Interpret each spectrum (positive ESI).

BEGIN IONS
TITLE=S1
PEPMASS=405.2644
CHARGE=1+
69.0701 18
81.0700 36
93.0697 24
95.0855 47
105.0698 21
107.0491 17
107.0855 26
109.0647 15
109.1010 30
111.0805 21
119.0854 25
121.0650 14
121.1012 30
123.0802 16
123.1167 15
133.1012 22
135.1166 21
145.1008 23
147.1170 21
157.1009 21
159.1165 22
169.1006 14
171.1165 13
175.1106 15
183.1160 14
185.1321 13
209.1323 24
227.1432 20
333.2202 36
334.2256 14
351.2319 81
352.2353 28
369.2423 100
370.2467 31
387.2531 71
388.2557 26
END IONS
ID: No confident match or formula. RT 3.4 min.

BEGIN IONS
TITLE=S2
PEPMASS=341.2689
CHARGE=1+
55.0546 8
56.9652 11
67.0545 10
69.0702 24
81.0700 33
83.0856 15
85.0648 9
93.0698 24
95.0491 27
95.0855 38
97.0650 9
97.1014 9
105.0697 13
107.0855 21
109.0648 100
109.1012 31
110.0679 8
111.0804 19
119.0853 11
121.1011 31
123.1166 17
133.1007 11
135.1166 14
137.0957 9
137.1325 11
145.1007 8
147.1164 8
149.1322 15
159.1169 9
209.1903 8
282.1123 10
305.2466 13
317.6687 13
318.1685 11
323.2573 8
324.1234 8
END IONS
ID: The ion is C20H37O4+. (p = 1.00). RT 3.4 min.
Annotated peaks: 55.0546 C4H7+ | 67.0545 C5H7+ | 69.0702 C5H9+ | 81.0700 C6H9+ | 83.0856 C6H11+ | 85.0648 C5H9O+ | 93.0698 C7H9+ | 95.0491 C6H7O+ | 95.0855 C7H11+ | 97.0650 C6H9O+ | 97.1014 C7H13+ | 105.0697 C8H9+ | 107.0855 C8H11+ | 109.0648 C7H9O+ | 109.1012 C8H13+ | 111.0804 C7H11O+ | 119.0853 C9H11+ | 123.1166 C9H15+ | 135.1166 C10H15+ | 137.0957 C9H13O+ | 137.1325 C10H17+ | 145.1007 C11H13+ | 147.1164 C11H15+ | 149.1322 C11H17+ | 159.1169 C12H15+ | 209.1903 C14H25O+ | 305.2466 C20H33O2+ (2 H2O lost) | 323.2573 C20H35O3+ (H2O lost)

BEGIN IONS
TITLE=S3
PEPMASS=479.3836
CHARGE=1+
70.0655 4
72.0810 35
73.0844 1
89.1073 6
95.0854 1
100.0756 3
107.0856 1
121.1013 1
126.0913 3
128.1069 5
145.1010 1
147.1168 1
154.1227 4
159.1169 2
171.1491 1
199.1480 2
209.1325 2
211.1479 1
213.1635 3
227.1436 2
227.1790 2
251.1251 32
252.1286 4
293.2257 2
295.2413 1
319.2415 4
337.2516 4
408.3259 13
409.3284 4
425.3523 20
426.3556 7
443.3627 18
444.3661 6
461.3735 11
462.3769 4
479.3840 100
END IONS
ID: [M+H]+ of C28H50N2O4: Putrescine-CA, CC(CCC(=O)NCCCCN)C1CCC2C3C(O)CC4CC(O)CCC4(C)C3CC(O)C12C, or an isomer much like it. (p = 0.92). RT 3.4 min.
Ranked candidates for C28H50N2O4 [M+H]+: Putrescine-CA, CC(CCC(=O)NCCCCN)C1CCC2C3C(O)CC4CC(O)CCC4(C)C3CC(O)C12C 0.16 | CC(CCC(=O)NCCCCN)C1CCC2C3C(O)C(O)C4CC(O)CCC4(C)C3CCC12C (in silico) 0.07 | not listed 0.77
Annotated peaks: 70.0655 C4H8N+ | 72.0810 C4H10N+ | 89.1073 C4H13N2+ | 100.0756 C5H10NO+ | 107.0856 C8H11+ | 126.0913 C7H12NO+ | 128.1069 C7H14NO+ | 147.1168 C11H15+ | 154.1227 C9H16NO+ | 159.1169 C12H15+ | 199.1480 C15H19+ | 209.1325 C16H17+ | 213.1635 C16H21+ | 227.1436 C16H19O+ | 227.1790 C17H23+ | 408.3259 C28H42NO+ (H9NO3 lost) | 425.3523 C28H45N2O+ (3 H2O lost) | 443.3627 C28H47N2O2+ (2 H2O lost) | 461.3735 C28H49N2O3+ (H2O lost) | 479.3840 precursor

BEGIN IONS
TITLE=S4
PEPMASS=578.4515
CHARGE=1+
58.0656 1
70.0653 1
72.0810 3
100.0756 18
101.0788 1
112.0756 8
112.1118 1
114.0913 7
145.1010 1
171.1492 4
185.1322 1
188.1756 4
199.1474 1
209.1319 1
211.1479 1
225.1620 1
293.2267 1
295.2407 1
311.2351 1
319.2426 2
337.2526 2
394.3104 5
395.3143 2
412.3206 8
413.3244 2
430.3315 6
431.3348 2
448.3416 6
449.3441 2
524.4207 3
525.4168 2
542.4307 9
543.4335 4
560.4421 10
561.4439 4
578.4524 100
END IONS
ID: Likely formula C33H59N3O5 ([M+H]+, ion C33H60N3O5+). Likely class: Steroids and steroid derivatives. (p = 0.97). RT 3.5 min.
Ranked candidates for C33H59N3O5 [M+H]+: CC(=O)NCCCCNCCCNC(=O)CCC(C)C1CCC2C3C(O)C(O)C4CC(O)CCC4(C)C3CCC12C 0.12 | N-acetyl-spermidine-CA, CC(=O)NCCCCNCCCNC(=O)CCC(C)C1CCC2C3C(O)CC4CC(O)CCC4(C)C3CC(O)C12C 0.09 | CC(=O)NCCCNCCCCNC(=O)CCC(C)C1CCC2C3C(O)CC4CC(O)CCC4(C)C3CC(O)C12C (in silico) 0.03 | not listed 0.76
Annotated peaks: 58.0656 C3H8N+ | 70.0653 C4H8N+ | 72.0810 C4H10N+ | 100.0756 C5H10NO+ | 112.0756 C6H10NO+ | 114.0913 C6H12NO+ | 171.1492 C9H19N2O+ | 185.1322 C14H17+ | 188.1756 C9H22N3O+ | 199.1474 C15H19+ | 209.1319 C16H17+ | 211.1479 C16H19+ | 293.2267 C22H29+ | 295.2407 C22H31+ | 394.3104 C24H42O4+• | 430.3315 C27H44NO3+ | 448.3416 C27H46NO4+ | 524.4207 C33H54N3O2+ (3 H2O lost) | 542.4307 C33H56N3O3+ (2 H2O lost) | 560.4421 C33H58N3O4+ (H2O lost) | 578.4524 precursor

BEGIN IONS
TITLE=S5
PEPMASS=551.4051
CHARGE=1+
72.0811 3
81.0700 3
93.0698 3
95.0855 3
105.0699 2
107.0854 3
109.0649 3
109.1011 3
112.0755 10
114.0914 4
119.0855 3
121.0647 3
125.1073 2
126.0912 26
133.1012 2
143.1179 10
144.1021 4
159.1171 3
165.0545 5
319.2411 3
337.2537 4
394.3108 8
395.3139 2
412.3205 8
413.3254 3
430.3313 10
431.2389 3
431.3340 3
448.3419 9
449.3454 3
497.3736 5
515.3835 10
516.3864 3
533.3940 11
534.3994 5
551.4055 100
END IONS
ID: Likely formula C31H54N2O6 ([M+H]+, ion C31H55N2O6+). Likely class: Steroids and steroid derivatives. (p = 0.93). RT 3.5 min.
Ranked candidates for C31H54N2O6 [M+H]+: CC(CCC(=O)NCCCNCCCC(=O)O)C1CCC2C3C(O)CC4CC(O)CCC4(C)C3CC(O)C12C (in silico) 0.15 | not listed 0.85
Annotated peaks: 72.0811 C4H10N+ | 81.0700 C6H9+ | 93.0698 C7H9+ | 95.0855 C7H11+ | 105.0699 C8H9+ | 107.0854 C8H11+ | 109.0649 C7H9O+ | 109.1011 C8H13+ | 112.0755 C6H10NO+ | 114.0914 C6H12NO+ | 119.0855 C9H11+ | 121.0647 C8H9O+ | 125.1073 C7H13N2+ | 126.0912 C7H12NO+ | 143.1179 C7H15N2O+ | 144.1021 C7H14NO2+ | 159.1171 C12H15+ | 165.0545 C9H9O3+ | 430.3313 C27H44NO3+ | 448.3419 C27H46NO4+ | 497.3736 C31H49N2O3+ (3 H2O lost) | 515.3835 C31H51N2O4+ (2 H2O lost) | 533.3940 C31H53N2O5+ (H2O lost) | 551.4055 precursor

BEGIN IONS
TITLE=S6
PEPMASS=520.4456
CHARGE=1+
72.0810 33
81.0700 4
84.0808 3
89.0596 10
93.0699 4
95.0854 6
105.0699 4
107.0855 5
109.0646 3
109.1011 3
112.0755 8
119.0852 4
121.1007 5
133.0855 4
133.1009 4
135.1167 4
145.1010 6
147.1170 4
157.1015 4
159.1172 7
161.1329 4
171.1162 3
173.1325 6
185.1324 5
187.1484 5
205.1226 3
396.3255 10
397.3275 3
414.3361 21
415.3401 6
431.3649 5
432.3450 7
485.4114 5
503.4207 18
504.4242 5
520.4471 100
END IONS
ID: Likely formula C31H57N3O3 ([M+H]+, ion C31H58N3O3+). Likely class: Steroids and steroid derivatives. (p = 0.98). RT 3.5 min.
Ranked candidates for C31H57N3O3 [M+H]+: CC(CCC(=O)O)C1CCC2C3C(O)CC4CC(NCCCNCCCCN)CCC4(C)C3CCC12C 0.09 | CC(CCC(=O)NCCCNCCCCN)C1CCC2C3CC(O)C4CC(O)CCC4(C)C3CCC12C (in silico) 0.06 | not listed 0.85
Annotated peaks: 72.0810 C4H10N+ | 81.0700 C6H9+ | 84.0808 C5H10N+ | 93.0699 C7H9+ | 95.0854 C7H11+ | 105.0699 C8H9+ | 107.0855 C8H11+ | 109.0646 C7H9O+ | 109.1011 C8H13+ | 112.0755 C6H10NO+ | 119.0852 C9H11+ | 135.1167 C10H15+ | 145.1010 C11H13+ | 147.1170 C11H15+ | 157.1015 C12H13+ | 159.1172 C12H15+ | 161.1329 C12H17+ | 171.1162 C13H15+ | 173.1325 C13H17+ | 185.1324 C14H17+ | 187.1484 C14H19+ | 205.1226 C13H17O2+ | 431.3649 C27H47N2O2+ (C4H11NO lost) | 432.3450 C27H46NO3+ (C4H12N2 lost) | 485.4114 C31H53N2O2+ (H2O + NH3 lost) | 503.4207 C31H55N2O3+ (NH3 lost) | 520.4471 precursor

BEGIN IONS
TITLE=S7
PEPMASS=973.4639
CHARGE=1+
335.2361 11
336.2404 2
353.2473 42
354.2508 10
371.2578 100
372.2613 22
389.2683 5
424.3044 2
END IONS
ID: The ion is C48H77O16S2+. Likely class: Steroids and steroid derivatives. Another ion of the same compound would help confirm this. (p = 0.97). RT 3.6 min.
Annotated peaks: 335.2361 C24H31O+ | 353.2473 C24H33O2+ | 371.2578 C24H35O3+ | 389.2683 C24H37O4+

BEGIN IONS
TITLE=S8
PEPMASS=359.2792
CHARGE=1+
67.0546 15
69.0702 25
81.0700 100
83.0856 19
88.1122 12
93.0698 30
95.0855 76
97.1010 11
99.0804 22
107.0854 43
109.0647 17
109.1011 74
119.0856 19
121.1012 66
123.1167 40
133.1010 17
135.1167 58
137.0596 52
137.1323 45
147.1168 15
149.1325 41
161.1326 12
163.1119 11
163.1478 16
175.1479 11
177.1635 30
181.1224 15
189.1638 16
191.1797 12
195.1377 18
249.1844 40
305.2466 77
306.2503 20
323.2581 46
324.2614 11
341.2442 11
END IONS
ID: Likely formula C20H38O5 ([M+H]+, ion C20H39O5+). (p = 0.94). RT 3.6 min.
Annotated peaks: 67.0546 C5H7+ | 69.0702 C5H9+ | 81.0700 C6H9+ | 83.0856 C6H11+ | 93.0698 C7H9+ | 95.0855 C7H11+ | 97.1010 C7H13+ | 99.0804 C6H11O+ | 107.0854 C8H11+ | 109.0647 C7H9O+ | 109.1011 C8H13+ | 119.0856 C9H11+ | 123.1167 C9H15+ | 135.1167 C10H15+ | 137.0596 C8H9O2+ | 137.1323 C10H17+ | 147.1168 C11H15+ | 149.1325 C11H17+ | 161.1326 C12H17+ | 163.1119 C11H15O+ | 163.1478 C12H19+ | 175.1479 C13H19+ | 177.1635 C13H21+ | 181.1224 C11H17O2+ | 189.1638 C14H21+ | 191.1797 C14H23+ | 195.1377 C12H19O2+ | 305.2466 C20H33O2+ (3 H2O lost) | 323.2581 C20H35O3+ (2 H2O lost)

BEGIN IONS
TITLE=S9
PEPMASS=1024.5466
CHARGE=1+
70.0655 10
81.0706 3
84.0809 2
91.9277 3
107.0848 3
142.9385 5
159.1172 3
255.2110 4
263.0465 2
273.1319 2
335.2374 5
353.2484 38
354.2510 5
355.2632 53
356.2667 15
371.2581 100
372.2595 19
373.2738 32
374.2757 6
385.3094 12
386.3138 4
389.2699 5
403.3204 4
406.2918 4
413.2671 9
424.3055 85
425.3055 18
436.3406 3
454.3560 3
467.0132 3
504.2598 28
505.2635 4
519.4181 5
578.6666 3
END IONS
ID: Unassigned. RT 3.6 min.

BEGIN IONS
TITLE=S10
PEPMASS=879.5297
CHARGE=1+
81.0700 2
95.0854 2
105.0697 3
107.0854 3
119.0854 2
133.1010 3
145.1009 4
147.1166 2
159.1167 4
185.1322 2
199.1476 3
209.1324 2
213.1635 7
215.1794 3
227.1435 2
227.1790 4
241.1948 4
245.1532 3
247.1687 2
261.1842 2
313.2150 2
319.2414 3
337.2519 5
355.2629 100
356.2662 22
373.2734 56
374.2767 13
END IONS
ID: Unknown. RT 3.6 min.

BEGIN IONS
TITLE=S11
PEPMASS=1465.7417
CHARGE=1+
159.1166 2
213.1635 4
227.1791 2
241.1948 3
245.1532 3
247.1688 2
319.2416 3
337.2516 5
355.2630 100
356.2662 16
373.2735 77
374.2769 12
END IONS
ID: Not annotated. RT 3.7 min.

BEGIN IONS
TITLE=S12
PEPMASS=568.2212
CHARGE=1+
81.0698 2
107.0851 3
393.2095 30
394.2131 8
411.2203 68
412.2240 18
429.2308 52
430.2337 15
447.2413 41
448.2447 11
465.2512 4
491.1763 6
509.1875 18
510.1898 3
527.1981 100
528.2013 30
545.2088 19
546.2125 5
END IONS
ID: No confident match or formula. RT 3.7 min.

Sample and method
Organism or sample type: Mus musculus
Mass spectrometer: Q Exactive
Study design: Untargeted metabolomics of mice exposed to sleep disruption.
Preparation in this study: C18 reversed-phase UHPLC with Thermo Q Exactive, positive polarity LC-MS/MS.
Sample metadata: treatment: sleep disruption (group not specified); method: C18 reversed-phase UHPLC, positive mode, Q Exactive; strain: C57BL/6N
Title: ONR MouseStudy
Tags: Sleep disruption
MassIVE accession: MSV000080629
